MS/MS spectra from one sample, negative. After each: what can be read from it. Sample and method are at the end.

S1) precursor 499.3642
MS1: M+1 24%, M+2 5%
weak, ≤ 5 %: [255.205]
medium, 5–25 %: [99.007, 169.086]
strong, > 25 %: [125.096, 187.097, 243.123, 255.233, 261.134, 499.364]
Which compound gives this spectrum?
Ion formula C28H51O7-; adduct and structure open. Class: Glycerolipids. Confidence 1.00. Eluted at 7.1 min. CE 21.5.
Peaks: 187.097 C9H15O4-; 243.123 C12H19O5-; 255.233 C16H31O2-; 261.134 C12H21O6-; 499.364 C28H51O7- precursor

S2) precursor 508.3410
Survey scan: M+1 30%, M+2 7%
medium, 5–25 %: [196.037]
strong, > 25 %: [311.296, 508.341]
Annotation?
LPE 20:0, C25H52NO7P, [M-H]-; lysophosphatidylethanolamine by its class-specific fragments. Eluted at 7.2 min. CE 21.5.
Peaks: 196.037 C5H11NO5P-; 311.296 C20H39O2- loss of C5H12NO5P; 508.341 C25H51NO7P- precursor

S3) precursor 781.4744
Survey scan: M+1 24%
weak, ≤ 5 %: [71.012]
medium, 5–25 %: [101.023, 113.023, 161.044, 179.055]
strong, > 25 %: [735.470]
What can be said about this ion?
Ion formula C42H69O13-; adduct and structure open. Class: Steroids and steroid derivatives. Confidence 0.98. Eluted at 7.2 min. CE 21.5.
Peaks: 735.470 C41H67O11- loss of CH2O2

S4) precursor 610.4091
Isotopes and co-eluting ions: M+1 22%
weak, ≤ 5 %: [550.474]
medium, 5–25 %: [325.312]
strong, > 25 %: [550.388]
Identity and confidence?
lysophosphatidylcholine; LPC 21:0; C29H60NO7P; [M+HCOO]-. The spectrum gives chain length, not branching or attachment site. Eluted at 8.2 min. CE 21.5.
Peaks: 325.312 C21H41O2-; 550.388 C28H57NO7P- loss of C2H4O2

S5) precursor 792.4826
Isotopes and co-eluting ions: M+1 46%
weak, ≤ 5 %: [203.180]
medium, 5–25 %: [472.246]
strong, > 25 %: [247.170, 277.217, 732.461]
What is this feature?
Lipid: PC 16:4_18:3 (C42H70NO8P, [M+HCOO]-). Chain lengths come from the fragments; sn-positions and double-bond positions are open. Eluted at 8.3 min. CE 21.5.
Peaks: 203.180 C15H23-; 247.170 C16H23O2-; 277.217 C18H29O2-; 472.246 C23H39NO7P-; 732.461 C41H67NO8P- loss of C2H4O2

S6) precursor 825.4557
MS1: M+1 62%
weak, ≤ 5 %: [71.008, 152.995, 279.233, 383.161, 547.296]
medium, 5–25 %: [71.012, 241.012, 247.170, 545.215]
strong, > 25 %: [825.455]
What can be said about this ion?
phosphatidylinositol; PI 16:4_18:2; C43H71O13P; [M-H]-. Chain lengths come from the fragments; sn-positions and double-bond positions are open. Eluted at 8.5 min. CE 21.5.
Peaks: 152.995 C3H6O5P-; 241.012 C6H10O8P-; 247.170 C16H23O2-; 279.233 C18H31O2-; 545.215 C25H38O11P-; 825.455 C43H70O13P- precursor

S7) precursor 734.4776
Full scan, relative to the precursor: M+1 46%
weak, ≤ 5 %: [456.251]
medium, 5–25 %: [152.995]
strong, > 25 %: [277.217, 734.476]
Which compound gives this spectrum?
Likely formula C41H70NO8P ([M-H]-, ion C41H69NO8P-). Class: Glycerophospholipids. Confidence 0.98. Eluted at 8.5 min. CE 21.5.
Peaks: 277.217 C18H29O2-; 456.251 C23H39NO6P-; 734.476 C41H69NO8P- precursor

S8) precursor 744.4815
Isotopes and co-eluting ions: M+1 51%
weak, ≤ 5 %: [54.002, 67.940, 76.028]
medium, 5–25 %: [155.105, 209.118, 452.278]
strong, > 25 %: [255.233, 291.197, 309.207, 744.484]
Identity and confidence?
Likely formula C39H72NO10P ([M-H]-, ion C39H71NO10P-). Class: Glycerophospholipids. Confidence 0.98. Eluted at 8.5 min. CE 21.5.
Peaks: 209.118 C12H17O3-; 255.233 C16H31O2-; 291.197 C18H27O3-; 309.207 C18H29O4-; 452.278 C21H43NO7P-; 744.484 C39H71NO10P- precursor

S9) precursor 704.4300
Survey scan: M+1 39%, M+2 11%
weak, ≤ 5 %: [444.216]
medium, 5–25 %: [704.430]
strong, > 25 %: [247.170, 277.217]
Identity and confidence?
phosphatidylethanolamine; PE 16:4_18:3; C39H64NO8P; [M-H]-. Eluted at 8.7 min. CE 21.5.
Peaks: 247.170 C16H23O2-; 277.217 C18H29O2-; 444.216 C21H35NO7P-; 704.430 C39H63NO8P- precursor

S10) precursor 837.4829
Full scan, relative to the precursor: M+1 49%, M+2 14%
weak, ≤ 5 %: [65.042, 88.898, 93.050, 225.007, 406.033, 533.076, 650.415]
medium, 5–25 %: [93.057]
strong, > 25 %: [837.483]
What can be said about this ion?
Fragments are those of a sulfoquinovosyldiacylglycerol. Mass fits SQDG 36:6, C45H74O12S, as [M-H]-. Sum composition; the individual chains are not resolved. Eluted at 9.3 min. CE 21.5.
Peaks: 93.057 C3H9O3-; 225.007 C6H9O7S-; 837.483 C45H73O12S- precursor

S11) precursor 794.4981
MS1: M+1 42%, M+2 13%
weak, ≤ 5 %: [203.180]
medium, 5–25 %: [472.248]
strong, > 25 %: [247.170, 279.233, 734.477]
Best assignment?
Fragments are those of a phosphatidylcholine. Mass fits PC 16:4_18:2, C42H72NO8P, as [M+HCOO]-. Eluted at 9.4 min. CE 21.5.
Peaks: 203.180 C15H23-; 247.170 C16H23O2-; 279.233 C18H31O2-; 472.248 C23H39NO7P-; 734.477 C41H69NO8P- loss of C2H4O2

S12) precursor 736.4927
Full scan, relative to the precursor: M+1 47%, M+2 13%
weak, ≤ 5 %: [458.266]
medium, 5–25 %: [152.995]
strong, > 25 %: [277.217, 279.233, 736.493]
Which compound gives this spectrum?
Likely formula C41H72NO8P ([M-H]-, ion C41H71NO8P-). Class: Glycerophospholipids. Confidence 1.00. Eluted at 9.4 min. CE 21.5.
Peaks: 277.217 C18H29O2-; 279.233 C18H31O2-; 458.266 C23H41NO6P-; 736.493 C41H71NO8P- precursor

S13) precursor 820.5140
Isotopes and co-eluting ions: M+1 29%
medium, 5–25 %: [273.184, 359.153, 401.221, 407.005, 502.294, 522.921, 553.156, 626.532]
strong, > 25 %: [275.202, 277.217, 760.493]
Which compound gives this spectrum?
PC 18:3_18:4, C44H74NO8P, [M+HCOO]-; phosphatidylcholine by its class-specific fragments. Eluted at 9.4 min. CE 21.5.
Peaks: 275.202 C18H27O2-; 277.217 C18H29O2-; 502.294 C25H45NO7P-; 626.532 C44H68NO- loss of CH7O9P; 760.493 C43H71NO8P- loss of C2H4O2

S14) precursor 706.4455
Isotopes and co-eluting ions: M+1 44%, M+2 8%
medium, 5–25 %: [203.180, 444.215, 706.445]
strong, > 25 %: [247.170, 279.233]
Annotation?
Level 3: PE 16:4_18:2 | C39H66NO8P | [M-H]-. Chain lengths come from the fragments; sn-positions and double-bond positions are open. Eluted at 9.7 min. CE 21.5.
Peaks: 203.180 C15H23-; 247.170 C16H23O2-; 279.233 C18H31O2-; 444.215 C21H35NO7P-; 706.445 C39H65NO8P- precursor

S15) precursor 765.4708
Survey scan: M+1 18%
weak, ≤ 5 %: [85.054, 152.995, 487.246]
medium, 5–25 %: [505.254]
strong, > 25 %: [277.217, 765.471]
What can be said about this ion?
phosphatidylglycerol (or its isomer BMP); PG 18:3_18:3; C42H71O10P; [M-H]-. Eluted at 9.7 min. CE 21.5.
Peaks: 152.995 C3H6O5P-; 277.217 C18H29O2-; 487.246 C24H40O8P-; 765.471 C42H70O10P- precursor

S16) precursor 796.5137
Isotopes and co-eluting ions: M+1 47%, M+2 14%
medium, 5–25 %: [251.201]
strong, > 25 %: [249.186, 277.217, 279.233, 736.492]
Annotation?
phosphatidylcholine; PC 34:5; C42H74NO8P; [M+HCOO]-. Sum composition; the individual chains are not resolved. Eluted at 9.9 min. CE 21.5.
Peaks: 249.186 C16H25O2-; 251.201 C16H27O2-; 277.217 C18H29O2-; 279.233 C18H31O2-; 736.492 C41H71NO8P- loss of C2H4O2

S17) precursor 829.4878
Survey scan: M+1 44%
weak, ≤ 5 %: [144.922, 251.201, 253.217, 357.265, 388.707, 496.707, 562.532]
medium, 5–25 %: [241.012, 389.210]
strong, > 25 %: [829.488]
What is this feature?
Lipid PI 34:4 (C43H75O13P, [M-H]-); chains and positions are not fixed. Confidence 0.97. Eluted at 9.9 min. CE 21.5.
Peaks: 241.012 C6H10O8P-; 251.201 C16H27O2-; 253.217 C16H29O2-; 357.265 C20H37O5-; 389.210 C19H34O6P-; 829.488 C43H74O13P- precursor

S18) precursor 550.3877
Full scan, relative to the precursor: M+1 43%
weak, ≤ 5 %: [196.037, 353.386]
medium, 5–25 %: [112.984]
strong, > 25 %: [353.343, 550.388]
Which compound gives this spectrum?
Level 3: LPE 23:0 | C28H58NO7P | [M-H]-. The spectrum gives chain length, not branching or attachment site. Eluted at 10.0 min. CE 21.5.
Peaks: 196.037 C5H11NO5P-; 353.343 C23H45O2- loss of C5H12NO5P; 550.388 C28H57NO7P- precursor

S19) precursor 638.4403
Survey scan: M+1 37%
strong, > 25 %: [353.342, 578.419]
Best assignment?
lysophosphatidylcholine; LPC 23:0; C31H64NO7P; [M+HCOO]-. Eluted at 10.1 min. CE 21.5.
Peaks: 353.342 C23H45O2-; 578.419 C30H61NO7P- loss of C2H4O2

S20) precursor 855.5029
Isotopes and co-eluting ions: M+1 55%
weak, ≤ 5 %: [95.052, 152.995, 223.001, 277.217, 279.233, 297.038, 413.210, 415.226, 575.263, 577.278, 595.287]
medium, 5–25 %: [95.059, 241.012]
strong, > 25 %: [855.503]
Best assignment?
[M-H]- of PI 18:2_18:3, C45H77O13P (rule-based lipid annotation). Chain lengths come from the fragments; sn-positions and double-bond positions are open. Eluted at 10.3 min. CE 21.5.
Peaks: 223.001 C6H8O7P-; 241.012 C6H10O8P-; 277.217 C18H29O2-; 279.233 C18H31O2-; 297.038 C9H14O9P-; 413.210 C21H34O6P-; 415.226 C21H36O6P-; 575.263 C27H44O11P-; 577.278 C27H46O11P-; 595.287 C27H48O12P-; 855.503 C45H76O13P- precursor

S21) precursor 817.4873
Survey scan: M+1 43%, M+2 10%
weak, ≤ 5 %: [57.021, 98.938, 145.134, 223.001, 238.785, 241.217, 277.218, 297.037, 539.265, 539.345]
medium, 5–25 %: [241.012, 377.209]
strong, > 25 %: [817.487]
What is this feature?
Head-group and chain ions give phosphatidylinositol: PI 15:0_18:3, C42H75O13P, [M-H]-. Eluted at 10.3 min. CE 21.5.
Peaks: 223.001 C6H8O7P-; 241.012 C6H10O8P-; 241.217 C15H29O2-; 277.218 C18H29O2-; 377.209 C18H34O6P-; 817.487 C42H74O13P- precursor

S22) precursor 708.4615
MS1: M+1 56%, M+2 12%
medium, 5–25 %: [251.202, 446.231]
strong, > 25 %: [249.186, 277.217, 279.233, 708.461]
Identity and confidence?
Level 3: PE 34:5 | C39H68NO8P | [M-H]-. Sum composition; the individual chains are not resolved. Eluted at 10.3 min. CE 21.5.
Peaks: 249.186 C16H25O2-; 251.202 C16H27O2-; 277.217 C18H29O2-; 279.233 C18H31O2-; 446.231 C21H37NO7P-; 708.461 C39H67NO8P- precursor

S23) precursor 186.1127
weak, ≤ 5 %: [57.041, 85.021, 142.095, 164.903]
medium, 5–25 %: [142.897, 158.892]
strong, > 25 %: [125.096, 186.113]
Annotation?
No confident match or formula. Eluted at 10.3 min. CE 21.5.

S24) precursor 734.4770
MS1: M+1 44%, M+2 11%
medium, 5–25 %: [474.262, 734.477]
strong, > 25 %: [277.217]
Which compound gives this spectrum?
Likely formula C41H70NO8P ([M-H]-, ion C41H69NO8P-). Class: Glycerophospholipids. Confidence 1.00. Eluted at 10.6 min. CE 21.5.
Peaks: 277.217 C18H29O2-; 474.262 C23H41NO7P-; 734.477 C41H69NO8P- precursor

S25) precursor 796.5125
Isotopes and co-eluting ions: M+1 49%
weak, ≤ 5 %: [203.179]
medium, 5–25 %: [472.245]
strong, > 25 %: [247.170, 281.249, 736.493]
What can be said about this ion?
Lipid: PC 16:4_18:1 (C42H74NO8P, [M+HCOO]-). Chain lengths come from the fragments; sn-positions and double-bond positions are open. Eluted at 10.6 min. CE 21.5.
Peaks: 247.170 C16H23O2-; 281.249 C18H33O2-; 736.493 C41H71NO8P- loss of C2H4O2

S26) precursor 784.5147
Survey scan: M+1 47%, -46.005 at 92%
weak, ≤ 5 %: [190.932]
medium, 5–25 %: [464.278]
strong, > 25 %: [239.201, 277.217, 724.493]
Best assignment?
Level 3: PC 15:1_18:3 | C41H74NO8P | [M+HCOO]-. Double-bond positions are not determined. Eluted at 10.7 min. CE 21.5.
Peaks: 239.201 C15H27O2-; 277.217 C18H29O2-; 464.278 C22H43NO7P-; 724.493 C40H71NO8P- loss of C2H4O2

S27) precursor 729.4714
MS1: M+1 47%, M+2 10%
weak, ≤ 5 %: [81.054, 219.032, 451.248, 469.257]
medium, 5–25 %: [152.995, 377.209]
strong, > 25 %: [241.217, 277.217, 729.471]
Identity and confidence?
Fragments are those of a phosphatidylglycerol (or its isomer BMP). Mass fits PG 15:0_18:3, C39H71O10P, as [M-H]-. Chain lengths come from the fragments; sn-positions and double-bond positions are open. Eluted at 10.7 min. CE 21.5.
Peaks: 241.217 C15H29O2-; 277.217 C18H29O2-; 377.209 C18H34O6P-; 451.248 C21H40O8P-; 469.257 C21H42O9P-; 729.471 C39H70O10P- precursor

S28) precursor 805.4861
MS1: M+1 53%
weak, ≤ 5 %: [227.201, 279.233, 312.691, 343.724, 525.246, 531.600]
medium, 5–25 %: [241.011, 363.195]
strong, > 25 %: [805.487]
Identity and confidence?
Head-group and chain ions give phosphatidylinositol: PI 14:0_18:2, C41H75O13P, [M-H]-. Eluted at 10.7 min. CE 21.5.
Peaks: 227.201 C14H27O2-; 241.011 C6H10O8P-; 279.233 C18H31O2-; 525.246 C23H42O11P-; 805.487 C41H74O13P- precursor

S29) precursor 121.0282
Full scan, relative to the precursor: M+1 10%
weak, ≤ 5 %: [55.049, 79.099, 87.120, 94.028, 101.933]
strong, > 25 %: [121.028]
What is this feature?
No annotation. Eluted at 10.7 min. CE 21.5.

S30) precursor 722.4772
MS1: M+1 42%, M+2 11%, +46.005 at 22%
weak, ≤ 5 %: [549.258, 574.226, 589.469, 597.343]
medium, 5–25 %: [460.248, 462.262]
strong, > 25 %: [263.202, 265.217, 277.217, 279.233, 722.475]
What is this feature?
Likely formula C40H70NO8P ([M-H]-, ion C40H69NO8P-). Class: Glycerophospholipids. Confidence 0.99. Eluted at 10.9 min. CE 21.5.
Peaks: 263.202 C17H27O2-; 265.217 C17H29O2-; 277.217 C18H29O2-; 279.233 C18H31O2-; 462.262 C22H41NO7P-; 722.475 C40H69NO8P- precursor

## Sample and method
Organism or sample type: Solanum lycopersicum
Mass spectrometer: Thermo Q Exactive Plus Orbitrap
Preparation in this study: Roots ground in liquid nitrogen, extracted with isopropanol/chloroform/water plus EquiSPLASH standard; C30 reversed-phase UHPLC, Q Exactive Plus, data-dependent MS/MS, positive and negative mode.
Material: roots
Extract: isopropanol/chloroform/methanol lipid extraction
Method: C30 reversed phase, negative mode
Treatment: hypoxia (48 h waterlogging)
Strain: Moneymaker
Dataset: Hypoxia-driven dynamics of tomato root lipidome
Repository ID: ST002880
